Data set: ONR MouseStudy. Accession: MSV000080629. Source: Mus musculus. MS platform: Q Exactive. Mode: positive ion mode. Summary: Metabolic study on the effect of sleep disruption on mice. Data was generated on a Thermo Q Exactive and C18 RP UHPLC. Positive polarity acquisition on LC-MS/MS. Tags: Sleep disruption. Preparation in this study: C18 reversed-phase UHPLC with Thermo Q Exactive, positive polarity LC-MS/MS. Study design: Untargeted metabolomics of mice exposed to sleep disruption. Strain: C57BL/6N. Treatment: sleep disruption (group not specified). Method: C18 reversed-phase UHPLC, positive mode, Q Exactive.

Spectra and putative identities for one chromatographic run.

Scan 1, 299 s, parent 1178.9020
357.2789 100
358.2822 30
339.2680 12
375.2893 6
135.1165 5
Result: No confident match or formula.

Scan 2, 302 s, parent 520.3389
184.0733 100 C5H15NO4P+
104.1069 45 C5H14NO+
86.0965 16 C5H12N+
124.9998 6 C2H6O4P+
520.3392 5 C26H51NO7P+ precursor
185.0768 5
60.0812 4 C3H10N+
Result: Fragments are those of a lysophosphatidylcholine. Mass fits LPC 18:2, C26H50NO7P, as [M+H]+. Double-bond position and branching are not determined.

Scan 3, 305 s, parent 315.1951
187.1116 100 C13H15O+
315.1950 49 C20H27O3+ precursor
188.1149 14
199.1115 8 C14H15O+
269.1894 7 C19H25O+ loss of CH2O2
227.1431 6 C16H19O+ loss of C4H8O2
213.1272 5 C15H17O+
Result: [M+H]+, C20H26O3, CC(C)c1ccc2c(c1)C(=O)CC1C(C)(C(=O)O)CCCC21C, 1,4a-dimethyl-9-oxo-7-propan-2-yl-3,4,10,10a-tetrahydro-2H-phenanthrene-1-carboxylic acid [level 2]. (Lipids and lipid-like molecules / Prenol lipids)

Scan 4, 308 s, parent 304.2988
304.2991 100 C21H38N+ precursor
91.0542 52 C7H7+
212.2372 28 C14H30N+ loss of C7H8
58.0656 18 C3H8N+
213.2407 4
92.0575 3
93.0699 3 C7H9+
109.1012 3 C8H13+
135.1166 3 C10H15+
81.0700 3 C6H9+
95.0855 3 C7H11+
107.0854 3 C8H11+
Result: [M]+ of C21H38N: Benzododecinium, CCCCCCCCCCCC[N+](C)(C)Cc1ccccc1, or an isomer much like it. Class: Benzene and substituted derivatives.
Possible structures for C21H38N [M]+ (probability): Benzododecinium, CCCCCCCCCCCC[N+](C)(C)Cc1ccccc1, p=92%; other, p=8%
